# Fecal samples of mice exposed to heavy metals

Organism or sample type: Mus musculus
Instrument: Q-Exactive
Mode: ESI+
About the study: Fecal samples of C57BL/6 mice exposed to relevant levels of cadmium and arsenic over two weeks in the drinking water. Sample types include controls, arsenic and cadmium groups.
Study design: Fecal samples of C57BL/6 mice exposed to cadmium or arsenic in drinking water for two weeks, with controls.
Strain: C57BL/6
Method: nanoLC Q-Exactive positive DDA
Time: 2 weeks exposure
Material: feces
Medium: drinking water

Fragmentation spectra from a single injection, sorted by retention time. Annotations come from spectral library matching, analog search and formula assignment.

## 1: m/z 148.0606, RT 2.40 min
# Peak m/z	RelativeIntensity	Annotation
56.0504	31
70.9426	34
71.9301	47
72.9379	76
84.0451	999	C4H6NO+
84.0815	367
84.9604	66
85.0291	20
85.0848	94
88.9529	51
89.9405	299
90.9483	30
102.0556	380	C4H8NO2+
107.9509	194
125.9614	104
129.9572	46
130.0296	44
130.0502	338	C5H8NO3+
130.0866	150
130.9668	376
131.0903	60
148.0606	97	precursor
Result: [M+H]+ of C5H9NO4: glutamic acid, NC(CCC(=O)O)C(=O)O. Confidence 0.94.
Structure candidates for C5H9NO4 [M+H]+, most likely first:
glutamic acid, NC(CCC(=O)O)C(=O)O: 0.94
not listed: 0.06

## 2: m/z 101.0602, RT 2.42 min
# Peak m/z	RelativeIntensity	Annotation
55.0188	18
55.0551	896	C4H7+
57.0708	12
59.0500	275	C3H7O+
73.0656	17
83.0279	11
83.0498	999	C5H7O+
83.0860	14
84.0531	11
101.0602	309	precursor
Result: Ion formula C5H9O2+; adduct and structure open. May be an in-source fragment. Confidence 1.00.

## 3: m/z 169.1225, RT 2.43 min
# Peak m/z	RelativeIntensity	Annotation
57.0709	68	C4H9+
67.0551	73	C5H7+
71.0500	52	C4H7O+
81.0706	210	C6H9+
85.0291	71	C4H5O2+
90.9483	61
93.0705	291	C7H9+
95.0497	56	C6H7O+
95.0862	234	C7H11+
105.0704	63	C8H9+
107.0860	999	C8H11+
109.0652	113	C7H9O+
109.1017	280	C8H13+
123.0810	95	C8H11O+
123.1173	449	C9H15+
127.0394	133
132.9511	82
132.9600	115
133.1015	175	C10H13+
150.9626	137
151.1120	301	C10H15O+
169.1224	123	precursor
Result: Likely formula C10H16O2 ([M+H]+, ion C10H17O2+). Confidence 0.98.

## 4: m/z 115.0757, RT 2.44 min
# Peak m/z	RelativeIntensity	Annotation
55.0188	22
55.0552	217	C4H7+
57.0344	31
57.0709	19
59.0501	83	C3H7O+
67.0551	16
69.0344	32
69.0707	999	C5H9+
70.0659	57
70.0740	19
71.0499	26
71.0863	20
73.0292	18
73.0656	170	C4H9O+
74.9384	22
79.0550	31
87.0448	29
97.0081	17
97.0290	45
97.0654	257	C6H9O+
97.1018	21
115.0758	122	precursor
Result: Likely formula C6H10O2 ([M+H]+, ion C6H11O2+). Confidence 0.99.

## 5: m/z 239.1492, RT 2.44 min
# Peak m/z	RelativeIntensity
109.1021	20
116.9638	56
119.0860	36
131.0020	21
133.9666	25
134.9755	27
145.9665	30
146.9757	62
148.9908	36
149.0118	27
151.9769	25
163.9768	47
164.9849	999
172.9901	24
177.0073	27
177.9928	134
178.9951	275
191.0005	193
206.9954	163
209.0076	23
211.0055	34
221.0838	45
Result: No annotation.

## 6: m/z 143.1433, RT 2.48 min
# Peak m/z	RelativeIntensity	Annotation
54.0348	103
55.0552	776	C4H7+
57.0708	163	C4H9+
59.0501	108	C3H7O+
69.0344	95
69.0707	905	C5H9+
71.0500	249	C4H7O+
79.0550	139
80.9404	120
81.0706	165	C6H9+
83.0499	161
83.0863	867	C6H11+
84.9604	178
85.0655	192	C5H9O+
88.9532	108
97.0654	476
97.1018	999	C7H13+
107.0861	253
116.9723	110
125.0606	195
125.0718	234
125.0965	395
Result: Likely formula C9H18O ([M+H]+, ion C9H19O+). Confidence 0.99.

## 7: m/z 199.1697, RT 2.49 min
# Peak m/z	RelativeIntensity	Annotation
55.0552	142	C4H7+
55.9353	78
57.0708	110	C4H9+
69.0707	999	C5H9+
71.0501	50	C4H7O+
71.0862	58	C5H11+
81.0706	51	C6H9+
83.0862	189	C6H11+
93.0704	75	C7H9+
95.0861	51	C7H11+
97.1018	122	C7H13+
105.0340	49
107.0862	67	C8H11+
111.0810	48	C7H11O+
111.1173	651	C8H15+
121.1016	58	C9H13+
163.1488	52	C12H19+
166.9462	135
169.9316	67
181.9687	49
183.9126	284
184.9566	64
Result: Likely formula C12H22O2 ([M+H]+, ion C12H23O2+). Confidence 0.94.

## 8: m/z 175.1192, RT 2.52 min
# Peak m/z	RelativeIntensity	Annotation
55.9354	37
60.0566	381
70.0660	413	C4H8N+
72.0817	29	C4H10N+
72.9378	24
90.9484	37
111.0443	30
112.0873	44	C5H10N3+
112.9768	21
113.0712	26	C5H9N2O+
115.0759	23
115.0868	26	C5H11N2O+
116.0711	462	C5H10NO2+
126.9559	80
130.0979	153	C5H12N3O+
133.9503	30
146.9740	50
156.9766	30
157.1101	35
158.0927	189	C6H12N3O2+
159.0766	71
175.1196	999	precursor
Result: Tentative: Arginine (C6H14N4O2, [M+H]+), N=C(N)NCCCC(N)C(=O)O, or a close isomer.
